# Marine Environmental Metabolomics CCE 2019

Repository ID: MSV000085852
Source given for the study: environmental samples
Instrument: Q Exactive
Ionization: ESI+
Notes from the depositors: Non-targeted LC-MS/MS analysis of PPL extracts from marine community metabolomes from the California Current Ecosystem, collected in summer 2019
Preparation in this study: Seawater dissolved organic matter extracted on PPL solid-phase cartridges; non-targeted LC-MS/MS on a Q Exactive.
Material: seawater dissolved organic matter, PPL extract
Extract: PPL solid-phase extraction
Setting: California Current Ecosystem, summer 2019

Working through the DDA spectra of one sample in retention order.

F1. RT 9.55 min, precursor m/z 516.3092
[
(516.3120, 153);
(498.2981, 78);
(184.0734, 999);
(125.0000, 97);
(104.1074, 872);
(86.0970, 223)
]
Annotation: Fragments are those of a lysophosphatidylcholine. Mass fits LPC 18:4, C26H46NO7P, as [M+H]+.
Assigned peaks: m/z 86.0970 C5H12N+; m/z 104.1074 C5H14NO+; m/z 125.0000 C2H6O4P+; m/z 184.0734 C5H15NO4P+; m/z 498.2981 C26H45NO6P+ (loss of H2O); m/z 516.3120 precursor

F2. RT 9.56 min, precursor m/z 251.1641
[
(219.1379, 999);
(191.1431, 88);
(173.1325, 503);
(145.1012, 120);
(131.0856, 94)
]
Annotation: Composition C15H23O3+; not identified further. (p = 1.00).
Assigned peaks: m/z 131.0856 C10H11+ (loss of C5H12O3); m/z 173.1325 C13H17+ (loss of C2H6O3); m/z 191.1431 C13H19O+ (loss of C2H4O2); m/z 219.1379 C14H19O2+ (loss of CH4O)

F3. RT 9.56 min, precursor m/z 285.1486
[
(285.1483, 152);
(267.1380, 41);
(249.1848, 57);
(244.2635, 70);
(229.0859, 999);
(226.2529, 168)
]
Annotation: Composition C18H21O3+; not identified further. (p = 1.00).
Assigned peaks: m/z 229.0859 C14H13O3+ (loss of C4H8); m/z 267.1380 C18H19O2+ (loss of H2O); m/z 285.1483 precursor

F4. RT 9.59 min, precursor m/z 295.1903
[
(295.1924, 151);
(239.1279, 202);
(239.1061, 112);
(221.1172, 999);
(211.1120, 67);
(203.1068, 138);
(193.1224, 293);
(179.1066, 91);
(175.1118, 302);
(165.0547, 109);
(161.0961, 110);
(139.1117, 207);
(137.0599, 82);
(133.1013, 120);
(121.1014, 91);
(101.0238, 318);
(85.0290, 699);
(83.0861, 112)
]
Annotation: C17H27O4+; most likely C17H26O4 as [M+H]+. No structure assigned. (p = 0.86).
Assigned peaks: m/z 83.0861 C6H11+; m/z 85.0290 C4H5O2+; m/z 101.0238 C4H5O3+ (loss of C13H22O); m/z 121.1014 C9H13+ (loss of C8H14O4); m/z 137.0599 C8H9O2+ (loss of C9H18O2); m/z 139.1117 C9H15O+ (loss of C8H12O3); m/z 161.0961 C11H13O+ (loss of C6H14O3); m/z 165.0547 C9H9O3+ (loss of C8H18O); m/z 175.1118 C12H15O+ (loss of C5H12O3); m/z 179.1066 C11H15O2+ (loss of C6H12O2); m/z 193.1224 C12H17O2+ (loss of C5H10O2); m/z 211.1120 C15H15O+ (loss of C2H12O3); m/z 221.1172 C13H17O3+ (loss of C4H10O); m/z 239.1279 C13H19O4+ (loss of C4H8); m/z 295.1924 precursor

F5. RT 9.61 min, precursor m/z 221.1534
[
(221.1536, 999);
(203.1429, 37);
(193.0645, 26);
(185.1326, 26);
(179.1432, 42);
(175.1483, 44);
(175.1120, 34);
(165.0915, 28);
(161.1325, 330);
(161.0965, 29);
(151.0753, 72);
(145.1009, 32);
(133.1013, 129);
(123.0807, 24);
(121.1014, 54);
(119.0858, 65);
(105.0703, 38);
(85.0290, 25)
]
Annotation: Composition C14H21O2+; not identified further. (p = 1.00).
Assigned peaks: m/z 85.0290 C4H5O2+ (loss of C10H16); m/z 105.0703 C8H9+ (loss of C6H12O2); m/z 119.0858 C9H11+ (loss of C5H10O2); m/z 121.1014 C9H13+ (loss of C5H8O2); m/z 123.0807 C8H11O+ (loss of C6H10O); m/z 151.0753 C9H11O2+ (loss of C5H10); m/z 161.0965 C11H13O+ (loss of C3H8O); m/z 161.1325 C12H17+ (loss of C2H4O2); m/z 165.0915 C10H13O2+ (loss of C4H8); m/z 175.1120 C12H15O+ (loss of C2H6O); m/z 175.1483 C13H19+ (loss of CH2O2); m/z 179.1432 C12H19O+ (loss of C2H2O); m/z 185.1326 C14H17+ (loss of 2 H2O); m/z 203.1429 C14H19O+ (loss of H2O); m/z 221.1536 precursor

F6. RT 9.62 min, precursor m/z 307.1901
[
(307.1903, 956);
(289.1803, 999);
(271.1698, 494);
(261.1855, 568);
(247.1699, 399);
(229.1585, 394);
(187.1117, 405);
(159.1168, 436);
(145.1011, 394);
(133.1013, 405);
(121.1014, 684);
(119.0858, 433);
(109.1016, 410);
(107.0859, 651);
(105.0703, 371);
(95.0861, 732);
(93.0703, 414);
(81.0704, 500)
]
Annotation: Level 3: related to the [M+H]+ ion of parthenolide, C=C1C(=O)OC2C1CCC(C)=CCCC1(C)OC21, with +C3H6O (+58.0419 Da). So [M+H]+ of C18H26O4. The link is tentative.
Assigned peaks: m/z 81.0704 C6H9+; m/z 93.0703 C7H9+; m/z 95.0861 C7H11+; m/z 105.0703 C8H9+; m/z 107.0859 C8H11+; m/z 109.1016 C8H13+ (loss of C10H14O4); m/z 119.0858 C9H11+ (loss of C9H16O4); m/z 121.1014 C9H13+ (loss of C9H14O4); m/z 159.1168 C12H15+ (loss of C6H12O4); m/z 187.1117 C13H15O+ (loss of C5H12O3); m/z 229.1585 C16H21O+ (loss of C2H6O3); m/z 247.1699 C16H23O2+ (loss of C2H4O2); m/z 261.1855 C17H25O2+ (loss of CH2O2); m/z 271.1698 C18H23O2+ (loss of 2 H2O); m/z 289.1803 C18H25O3+ (loss of H2O); m/z 307.1903 precursor

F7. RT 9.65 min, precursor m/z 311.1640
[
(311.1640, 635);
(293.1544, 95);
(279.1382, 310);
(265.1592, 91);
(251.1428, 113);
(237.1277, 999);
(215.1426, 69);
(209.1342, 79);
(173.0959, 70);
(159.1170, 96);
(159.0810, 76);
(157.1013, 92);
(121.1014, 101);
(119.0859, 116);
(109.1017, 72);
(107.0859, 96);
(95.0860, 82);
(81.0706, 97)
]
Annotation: Composition C20H23O3+; not identified further. (p = 1.00).
Assigned peaks: m/z 81.0706 C6H9+; m/z 95.0860 C7H11+; m/z 107.0859 C8H11+; m/z 109.1017 C8H13+; m/z 119.0859 C9H11+ (loss of C11H12O3); m/z 121.1014 C9H13+ (loss of C11H10O3); m/z 159.0810 C11H11O+ (loss of C9H12O2); m/z 159.1170 C12H15+ (loss of C8H8O3); m/z 173.0959 C12H13O+ (loss of C8H10O2); m/z 237.1277 C17H17O+ (loss of C3H6O2); m/z 265.1592 C19H21O+ (loss of CH2O2); m/z 279.1382 C19H19O2+ (loss of CH4O); m/z 293.1544 C20H21O2+ (loss of H2O); m/z 311.1640 precursor

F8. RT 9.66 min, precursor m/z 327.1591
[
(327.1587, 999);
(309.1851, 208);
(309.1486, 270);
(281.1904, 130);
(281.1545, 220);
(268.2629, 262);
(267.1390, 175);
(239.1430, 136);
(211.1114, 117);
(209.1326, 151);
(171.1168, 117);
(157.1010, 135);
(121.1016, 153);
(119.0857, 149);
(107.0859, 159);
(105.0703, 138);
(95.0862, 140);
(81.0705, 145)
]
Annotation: Composition C20H23O4+; not identified further. (p = 1.00).
Assigned peaks: m/z 81.0705 C6H9+; m/z 95.0862 C7H11+; m/z 105.0703 C8H9+; m/z 107.0859 C8H11+; m/z 119.0857 C9H11+; m/z 121.1016 C9H13+; m/z 171.1168 C13H15+ (loss of C7H8O4); m/z 209.1326 C16H17+ (loss of C4H6O4); m/z 239.1430 C17H19O+ (loss of C3H4O3); m/z 267.1390 C18H19O2+ (loss of C2H4O2); m/z 281.1545 C19H21O2+ (loss of CH2O2); m/z 309.1486 C20H21O3+ (loss of H2O); m/z 327.1587 precursor

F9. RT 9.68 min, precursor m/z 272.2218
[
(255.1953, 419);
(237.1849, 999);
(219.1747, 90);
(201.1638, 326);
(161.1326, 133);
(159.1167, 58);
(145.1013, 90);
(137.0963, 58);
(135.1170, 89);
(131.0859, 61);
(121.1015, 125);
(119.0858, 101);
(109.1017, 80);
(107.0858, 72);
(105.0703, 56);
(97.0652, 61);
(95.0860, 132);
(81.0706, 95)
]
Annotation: C15H30NO3+; most likely C15H26O3 as [M+NH4]+. No structure assigned. (p = 0.94).
Assigned peaks: m/z 81.0706 C6H9+ (loss of C9H21NO3); m/z 95.0860 C7H11+ (loss of C8H19NO3); m/z 97.0652 C6H9O+ (loss of C9H21NO2); m/z 105.0703 C8H9+ (loss of C7H21NO3); m/z 107.0858 C8H11+ (loss of C7H19NO3); m/z 109.1017 C8H13+ (loss of C7H17NO3); m/z 119.0858 C9H11+ (loss of C6H19NO3); m/z 121.1015 C9H13+ (loss of C6H17NO3); m/z 131.0859 C10H11+ (loss of C5H19NO3); m/z 135.1170 C10H15+ (loss of C5H15NO3); m/z 137.0963 C9H13O+ (loss of C6H17NO2); m/z 159.1167 C12H15+ (loss of C3H15NO3); m/z 161.1326 C12H17+ (loss of C3H13NO3); m/z 201.1638 C15H21+ (loss of H9NO3); m/z 219.1747 C15H23O+ (loss of 2 H2O + NH3); m/z 237.1849 C15H25O2+ (loss of H2O + NH3)

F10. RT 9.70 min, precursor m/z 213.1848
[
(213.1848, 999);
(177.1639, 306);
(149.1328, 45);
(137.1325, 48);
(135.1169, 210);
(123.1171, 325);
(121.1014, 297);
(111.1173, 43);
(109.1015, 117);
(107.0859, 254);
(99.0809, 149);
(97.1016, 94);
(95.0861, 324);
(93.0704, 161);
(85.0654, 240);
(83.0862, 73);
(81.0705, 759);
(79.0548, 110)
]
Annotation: C13H25O2+; most likely C13H24O2 as [M+H]+. No structure assigned. (p = 0.88).
Assigned peaks: m/z 79.0548 C6H7+ (loss of C7H18O2); m/z 81.0705 C6H9+ (loss of C7H16O2); m/z 83.0862 C6H11+ (loss of C7H14O2); m/z 85.0654 C5H9O+ (loss of C8H16O); m/z 93.0704 C7H9+ (loss of C6H16O2); m/z 95.0861 C7H11+ (loss of C6H14O2); m/z 97.1016 C7H13+ (loss of C6H12O2); m/z 99.0809 C6H11O+ (loss of C7H14O); m/z 107.0859 C8H11+ (loss of C5H14O2); m/z 109.1015 C8H13+ (loss of C5H12O2); m/z 111.1173 C8H15+ (loss of C5H10O2); m/z 123.1171 C9H15+ (loss of C4H10O2); m/z 135.1169 C10H15+ (loss of C3H10O2); m/z 137.1325 C10H17+ (loss of C3H8O2); m/z 149.1328 C11H17+ (loss of C2H8O2); m/z 177.1639 C13H21+ (loss of 2 H2O); m/z 213.1848 precursor

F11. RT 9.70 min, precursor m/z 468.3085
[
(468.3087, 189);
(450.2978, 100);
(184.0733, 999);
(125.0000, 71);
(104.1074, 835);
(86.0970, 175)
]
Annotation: Lipid: LPC 14:0 (C22H46NO7P, [M+H]+).
Assigned peaks: m/z 86.0970 C5H12N+; m/z 104.1074 C5H14NO+; m/z 125.0000 C2H6O4P+; m/z 184.0733 C5H15NO4P+; m/z 450.2978 C22H45NO6P+ (loss of H2O); m/z 468.3087 precursor

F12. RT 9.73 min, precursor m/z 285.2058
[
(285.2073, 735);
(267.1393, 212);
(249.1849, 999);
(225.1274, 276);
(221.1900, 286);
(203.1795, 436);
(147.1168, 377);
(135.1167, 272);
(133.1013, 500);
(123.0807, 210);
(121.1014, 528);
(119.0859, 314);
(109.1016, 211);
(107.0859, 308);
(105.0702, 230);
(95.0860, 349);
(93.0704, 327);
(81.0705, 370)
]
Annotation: Composition C16H29O4+; not identified further. (p = 1.00).
Assigned peaks: m/z 81.0705 C6H9+; m/z 93.0704 C7H9+ (loss of C9H20O4); m/z 95.0860 C7H11+ (loss of C9H18O4); m/z 105.0702 C8H9+ (loss of C8H20O4); m/z 107.0859 C8H11+ (loss of C8H18O4); m/z 109.1016 C8H13+ (loss of C8H16O4); m/z 119.0859 C9H11+ (loss of C7H18O4); m/z 121.1014 C9H13+ (loss of C7H16O4); m/z 123.0807 C8H11O+ (loss of C8H18O3); m/z 135.1167 C10H15+ (loss of C6H14O4); m/z 147.1168 C11H15+ (loss of C5H14O4); m/z 203.1795 C15H23+ (loss of CH6O4); m/z 221.1900 C15H25O+ (loss of CH2O2 + H2O); m/z 249.1849 C16H25O2+ (loss of 2 H2O); m/z 285.2073 precursor

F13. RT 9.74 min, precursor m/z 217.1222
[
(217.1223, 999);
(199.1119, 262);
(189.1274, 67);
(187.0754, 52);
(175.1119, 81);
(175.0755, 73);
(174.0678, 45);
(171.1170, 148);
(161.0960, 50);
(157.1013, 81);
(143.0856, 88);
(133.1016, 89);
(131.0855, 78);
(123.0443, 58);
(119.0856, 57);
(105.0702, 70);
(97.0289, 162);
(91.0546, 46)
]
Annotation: Composition C14H17O2+; not identified further. (p = 1.00).
Assigned peaks: m/z 91.0546 C7H7+ (loss of C7H10O2); m/z 97.0289 C5H5O2+ (loss of C9H12); m/z 105.0702 C8H9+ (loss of C6H8O2); m/z 119.0856 C9H11+ (loss of C5H6O2); m/z 123.0443 C7H7O2+ (loss of C7H10); m/z 131.0855 C10H11+ (loss of C4H6O2); m/z 143.0856 C11H11+ (loss of C3H6O2); m/z 161.0960 C11H13O+ (loss of C3H4O); m/z 171.1170 C13H15+ (loss of CH2O2); m/z 174.0678 C11H10O2+•; m/z 175.0755 C11H11O2+ (loss of C3H6); m/z 175.1119 C12H15O+ (loss of C2H2O); m/z 187.0754 C12H11O2+ (loss of C2H6); m/z 189.1274 C13H17O+ (loss of CO); m/z 199.1119 C14H15O+ (loss of H2O); m/z 217.1223 precursor

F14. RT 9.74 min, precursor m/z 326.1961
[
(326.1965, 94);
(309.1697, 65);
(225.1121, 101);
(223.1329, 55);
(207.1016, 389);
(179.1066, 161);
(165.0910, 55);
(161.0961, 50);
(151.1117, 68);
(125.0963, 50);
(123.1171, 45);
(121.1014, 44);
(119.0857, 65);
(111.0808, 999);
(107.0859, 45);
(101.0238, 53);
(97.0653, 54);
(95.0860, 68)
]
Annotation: Best ion formula, uncertain: C17H28NO5+. (p = 0.88).
Assigned peaks: m/z 95.0860 C7H11+; m/z 97.0653 C6H9O+; m/z 101.0238 C4H5O3+; m/z 107.0859 C8H11+; m/z 111.0808 C7H11O+; m/z 119.0857 C9H11+; m/z 121.1014 C9H13+; m/z 123.1171 C9H15+; m/z 125.0963 C8H13O+; m/z 151.1117 C10H15O+ (loss of C7H13NO4); m/z 161.0961 C11H13O+ (loss of C6H15NO4); m/z 165.0910 C10H13O2+ (loss of C7H15NO3); m/z 179.1066 C11H15O2+ (loss of C6H13NO3); m/z 207.1016 C12H15O3+ (loss of C5H13NO2); m/z 223.1329 C13H19O3+ (loss of C4H9NO2); m/z 225.1121 C12H17O4+ (loss of C5H11NO); m/z 309.1697 C17H25O5+ (loss of NH3); m/z 326.1965 precursor

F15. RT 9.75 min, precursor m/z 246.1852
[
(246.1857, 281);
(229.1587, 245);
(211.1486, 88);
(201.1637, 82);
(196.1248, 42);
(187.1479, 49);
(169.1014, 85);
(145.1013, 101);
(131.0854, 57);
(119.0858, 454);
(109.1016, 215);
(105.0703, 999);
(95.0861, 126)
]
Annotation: Composition C16H24NO+; not identified further. (p = 1.00).
Assigned peaks: m/z 95.0861 C7H11+ (loss of C9H13NO); m/z 105.0703 C8H9+ (loss of C8H15NO); m/z 109.1016 C8H13+ (loss of C8H11NO); m/z 119.0858 C9H11+ (loss of C7H13NO); m/z 131.0854 C10H11+ (loss of C6H13NO); m/z 169.1014 C13H13+ (loss of C3H11NO); m/z 187.1479 C14H19+ (loss of C2H5NO); m/z 201.1637 C15H21+ (loss of CH3NO); m/z 211.1486 C16H19+ (loss of H2O + NH3); m/z 229.1587 C16H21O+ (loss of NH3); m/z 246.1857 precursor

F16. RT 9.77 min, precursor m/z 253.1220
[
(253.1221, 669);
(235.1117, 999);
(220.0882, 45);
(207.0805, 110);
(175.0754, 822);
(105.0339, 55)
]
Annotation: Composition C17H17O2+; not identified further. (p = 1.00).
Assigned peaks: m/z 105.0339 C7H5O+ (loss of C10H12O); m/z 175.0754 C11H11O2+ (loss of C6H6); m/z 207.0805 C15H11O+ (loss of C2H6O); m/z 235.1117 C17H15O+ (loss of H2O); m/z 253.1221 precursor

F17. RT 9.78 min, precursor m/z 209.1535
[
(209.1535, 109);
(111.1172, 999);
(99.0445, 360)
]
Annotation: Composition C13H21O2+; not identified further. (p = 0.98).
Assigned peaks: m/z 99.0445 C5H7O2+ (loss of C8H14); m/z 111.1172 C8H15+ (loss of C5H6O2); m/z 209.1535 precursor

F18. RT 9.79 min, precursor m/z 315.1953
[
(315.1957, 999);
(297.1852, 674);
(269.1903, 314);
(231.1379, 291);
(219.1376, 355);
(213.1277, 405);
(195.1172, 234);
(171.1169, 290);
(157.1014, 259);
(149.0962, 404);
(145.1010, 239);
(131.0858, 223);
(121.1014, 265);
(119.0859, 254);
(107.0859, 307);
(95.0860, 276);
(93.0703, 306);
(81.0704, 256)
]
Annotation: Composition C20H27O3+; not identified further. (p = 0.99).
Assigned peaks: m/z 81.0704 C6H9+; m/z 93.0703 C7H9+; m/z 95.0860 C7H11+; m/z 107.0859 C8H11+; m/z 119.0859 C9H11+ (loss of C11H16O3); m/z 121.1014 C9H13+ (loss of C11H14O3); m/z 131.0858 C10H11+ (loss of C10H16O3); m/z 149.0962 C10H13O+ (loss of C10H14O2); m/z 171.1169 C13H15+ (loss of C7H12O3); m/z 195.1172 C15H15+ (loss of C5H12O3); m/z 213.1277 C15H17O+ (loss of C5H10O2); m/z 231.1379 C15H19O2+ (loss of C5H8O); m/z 269.1903 C19H25O+ (loss of CH2O2); m/z 297.1852 C20H25O2+ (loss of H2O); m/z 315.1957 precursor

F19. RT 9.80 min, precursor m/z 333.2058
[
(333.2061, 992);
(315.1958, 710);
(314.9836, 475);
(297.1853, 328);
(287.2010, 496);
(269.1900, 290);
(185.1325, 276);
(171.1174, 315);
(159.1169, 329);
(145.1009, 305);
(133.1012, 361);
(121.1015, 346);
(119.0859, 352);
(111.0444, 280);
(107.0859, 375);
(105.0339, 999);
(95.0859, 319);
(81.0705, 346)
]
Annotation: Composition C20H29O4+; not identified further. (p = 1.00).
Assigned peaks: m/z 81.0705 C6H9+; m/z 95.0859 C7H11+; m/z 105.0339 C7H5O+; m/z 107.0859 C8H11+; m/z 111.0444 C6H7O2+; m/z 119.0859 C9H11+; m/z 121.1015 C9H13+; m/z 159.1169 C12H15+ (loss of C8H14O4); m/z 171.1174 C13H15+ (loss of C7H14O4); m/z 185.1325 C14H17+ (loss of C6H12O4); m/z 269.1900 C19H25O+ (loss of CH2O2 + H2O); m/z 287.2010 C19H27O2+ (loss of CH2O2); m/z 297.1853 C20H25O2+ (loss of 2 H2O); m/z 315.1958 C20H27O3+ (loss of H2O); m/z 333.2061 precursor

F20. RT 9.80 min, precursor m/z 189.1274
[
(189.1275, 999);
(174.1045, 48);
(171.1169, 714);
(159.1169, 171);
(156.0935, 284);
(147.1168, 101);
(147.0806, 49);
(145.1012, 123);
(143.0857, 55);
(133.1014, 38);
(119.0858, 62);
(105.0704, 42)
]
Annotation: Composition C13H17O+; not identified further. (p = 1.00).
Assigned peaks: m/z 105.0704 C8H9+ (loss of C5H8O); m/z 119.0858 C9H11+ (loss of C4H6O); m/z 143.0857 C11H11+ (loss of C2H6O); m/z 147.0806 C10H11O+ (loss of C3H6); m/z 147.1168 C11H15+ (loss of C2H2O); m/z 156.0935 C12H12+•; m/z 159.1169 C12H15+ (loss of CH2O); m/z 171.1169 C13H15+ (loss of H2O); m/z 189.1275 precursor

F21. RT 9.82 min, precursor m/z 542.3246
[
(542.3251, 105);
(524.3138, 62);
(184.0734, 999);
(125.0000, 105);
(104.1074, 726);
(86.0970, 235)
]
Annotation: Lipid: LPC 20:5 (C28H48NO7P, [M+H]+). The chain is known only by its carbons and double bonds.
Assigned peaks: m/z 86.0970 C5H12N+; m/z 104.1074 C5H14NO+; m/z 125.0000 C2H6O4P+; m/z 184.0734 C5H15NO4P+; m/z 524.3138 C28H47NO6P+ (loss of H2O); m/z 542.3251 precursor

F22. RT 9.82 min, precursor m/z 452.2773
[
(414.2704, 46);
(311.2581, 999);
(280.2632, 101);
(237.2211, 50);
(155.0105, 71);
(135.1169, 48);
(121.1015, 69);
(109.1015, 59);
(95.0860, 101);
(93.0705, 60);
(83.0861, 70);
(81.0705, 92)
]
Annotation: Lipid: LPE 16:1 (C21H42NO7P, [M+H]+). Double-bond position and branching are not determined.
Assigned peaks: m/z 81.0705 C6H9+; m/z 83.0861 C6H11+; m/z 93.0705 C7H9+; m/z 95.0860 C7H11+; m/z 109.1015 C8H13+; m/z 121.1015 C9H13+; m/z 135.1169 C10H15+; m/z 155.0105 C3H8O5P+; m/z 311.2581 C19H35O3+ (loss of C2H8NO4P)

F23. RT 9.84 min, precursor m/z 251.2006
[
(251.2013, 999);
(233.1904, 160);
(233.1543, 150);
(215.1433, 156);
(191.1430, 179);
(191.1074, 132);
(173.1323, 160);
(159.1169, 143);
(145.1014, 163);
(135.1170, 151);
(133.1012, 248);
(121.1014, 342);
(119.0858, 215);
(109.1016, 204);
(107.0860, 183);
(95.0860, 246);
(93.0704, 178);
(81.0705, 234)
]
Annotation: Composition C16H27O2+; not identified further. (p = 1.00).
Assigned peaks: m/z 81.0705 C6H9+ (loss of C10H18O2); m/z 93.0704 C7H9+ (loss of C9H18O2); m/z 95.0860 C7H11+ (loss of C9H16O2); m/z 107.0860 C8H11+ (loss of C8H16O2); m/z 109.1016 C8H13+ (loss of C8H14O2); m/z 119.0858 C9H11+ (loss of C7H16O2); m/z 121.1014 C9H13+ (loss of C7H14O2); m/z 135.1170 C10H15+ (loss of C6H12O2); m/z 173.1323 C13H17+ (loss of C3H10O2); m/z 191.1430 C13H19O+ (loss of C3H8O); m/z 233.1904 C16H25O+ (loss of H2O); m/z 251.2013 precursor

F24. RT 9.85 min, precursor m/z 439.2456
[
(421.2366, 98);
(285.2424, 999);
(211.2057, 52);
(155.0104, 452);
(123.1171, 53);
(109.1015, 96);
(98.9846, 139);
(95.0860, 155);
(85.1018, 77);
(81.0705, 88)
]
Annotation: Composition C20H40O8P+; not identified further. Likely class: Glycerophospholipids. (p = 0.97).
Assigned peaks: m/z 81.0705 C6H9+; m/z 85.1018 C6H13+; m/z 95.0860 C7H11+; m/z 98.9846 H4O4P+; m/z 109.1015 C8H13+; m/z 123.1171 C9H15+; m/z 155.0104 C3H8O5P+; m/z 211.2057 C14H27O+; m/z 285.2424 C17H33O3+ (loss of C3H7O5P); m/z 421.2366 C20H38O7P+ (loss of H2O)

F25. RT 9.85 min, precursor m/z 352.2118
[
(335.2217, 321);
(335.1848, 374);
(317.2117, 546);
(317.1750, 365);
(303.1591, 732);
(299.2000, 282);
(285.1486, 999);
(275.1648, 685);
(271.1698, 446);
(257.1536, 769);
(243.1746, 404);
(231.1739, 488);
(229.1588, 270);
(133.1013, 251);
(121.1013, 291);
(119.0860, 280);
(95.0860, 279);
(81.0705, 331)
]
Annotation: C19H30NO5+; most likely C19H26O5 as [M+NH4]+. No structure assigned. (p = 0.98).
Assigned peaks: m/z 81.0705 C6H9+; m/z 95.0860 C7H11+; m/z 119.0860 C9H11+; m/z 121.1013 C9H13+; m/z 229.1588 C16H21O+ (loss of C3H9NO4); m/z 243.1746 C17H23O+ (loss of C2H7NO4); m/z 257.1536 C17H21O2+ (loss of C2H9NO3); m/z 271.1698 C18H23O2+ (loss of CH7NO3); m/z 275.1648 C17H23O3+ (loss of C2H7NO2); m/z 285.1486 C18H21O3+ (loss of CH9NO2); m/z 303.1591 C18H23O4+ (loss of CH7NO); m/z 317.1750 C19H25O4+ (loss of H2O + NH3)

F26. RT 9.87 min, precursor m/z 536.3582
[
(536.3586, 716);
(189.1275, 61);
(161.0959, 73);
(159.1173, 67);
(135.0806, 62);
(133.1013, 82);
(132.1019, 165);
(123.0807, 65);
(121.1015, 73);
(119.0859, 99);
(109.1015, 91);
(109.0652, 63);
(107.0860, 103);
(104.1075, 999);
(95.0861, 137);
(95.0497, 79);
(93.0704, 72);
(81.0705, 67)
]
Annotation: Composition C30H50NO7+; not identified further. (p = 0.99).
Assigned peaks: m/z 81.0705 C6H9+; m/z 93.0704 C7H9+; m/z 95.0497 C6H7O+; m/z 95.0861 C7H11+; m/z 104.1075 C5H14NO+; m/z 107.0860 C8H11+; m/z 109.0652 C7H9O+; m/z 109.1015 C8H13+; m/z 119.0859 C9H11+; m/z 121.1015 C9H13+; m/z 123.0807 C8H11O+; m/z 132.1019 C6H14NO2+; m/z 135.0806 C9H11O+; m/z 159.1173 C12H15+; m/z 161.0959 C11H13O+; m/z 189.1275 C13H17O+; m/z 536.3586 precursor

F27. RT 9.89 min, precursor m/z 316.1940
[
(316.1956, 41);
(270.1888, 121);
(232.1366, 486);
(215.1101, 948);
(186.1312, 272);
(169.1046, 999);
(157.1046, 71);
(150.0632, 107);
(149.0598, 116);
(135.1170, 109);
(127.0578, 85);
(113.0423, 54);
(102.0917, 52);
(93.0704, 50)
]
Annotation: C16H30NO3S+; most likely C16H29NO3S as [M+H]+. No structure assigned. (p = 0.94).
Assigned peaks: m/z 93.0704 C7H9+; m/z 102.0917 C5H12NO+; m/z 113.0423 C6H9S+; m/z 127.0578 C7H11S+ (loss of C9H19NO3); m/z 135.1170 C10H15+ (loss of C6H15NO3S); m/z 149.0598 C9H9O2+ (loss of C7H21NOS); m/z 169.1046 C10H17S+ (loss of C6H13NO3); m/z 186.1312 C10H20NS+ (loss of C6H10O3); m/z 215.1101 C11H19O2S+ (loss of C5H11NO); m/z 232.1366 C11H22NO2S+ (loss of C5H8O); m/z 270.1888 C15H28NOS+ (loss of CH2O2); m/z 316.1956 precursor

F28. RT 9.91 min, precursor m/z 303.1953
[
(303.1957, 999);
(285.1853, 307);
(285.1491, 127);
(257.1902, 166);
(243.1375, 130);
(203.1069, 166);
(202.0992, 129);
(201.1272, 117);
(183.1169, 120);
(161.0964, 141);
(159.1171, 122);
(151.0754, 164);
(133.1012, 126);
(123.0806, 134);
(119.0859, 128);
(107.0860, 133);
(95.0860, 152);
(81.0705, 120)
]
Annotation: Composition C19H27O3+; not identified further. Possibly formed in the source. (p = 1.00).
Assigned peaks: m/z 81.0705 C6H9+; m/z 95.0860 C7H11+; m/z 107.0860 C8H11+ (loss of C11H16O3); m/z 119.0859 C9H11+ (loss of C10H16O3); m/z 123.0806 C8H11O+ (loss of C11H16O2); m/z 151.0754 C9H11O2+ (loss of C10H16O); m/z 159.1171 C12H15+ (loss of C7H12O3); m/z 161.0964 C11H13O+ (loss of C8H14O2); m/z 183.1169 C14H15+ (loss of C5H12O3); m/z 201.1272 C14H17O+ (loss of C5H10O2); m/z 202.0992 C13H14O2+•; m/z 203.1069 C13H15O2+ (loss of C6H12O); m/z 257.1902 C18H25O+ (loss of CH2O2); m/z 285.1853 C19H25O2+ (loss of H2O); m/z 303.1957 precursor

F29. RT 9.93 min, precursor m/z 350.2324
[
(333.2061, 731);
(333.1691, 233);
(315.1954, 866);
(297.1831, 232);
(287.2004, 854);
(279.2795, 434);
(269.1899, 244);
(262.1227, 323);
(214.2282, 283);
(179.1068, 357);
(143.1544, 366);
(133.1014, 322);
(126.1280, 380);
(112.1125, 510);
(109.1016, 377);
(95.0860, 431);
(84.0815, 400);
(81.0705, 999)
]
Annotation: Composition C20H32NO4+; not identified further. (p = 1.00).
Assigned peaks: m/z 81.0705 C6H9+; m/z 95.0860 C7H11+; m/z 109.1016 C8H13+; m/z 179.1068 C11H15O2+ (loss of C9H17NO2); m/z 269.1899 C19H25O+ (loss of CH7NO3); m/z 315.1954 C20H27O3+ (loss of H2O + NH3); m/z 333.2061 C20H29O4+ (loss of NH3)
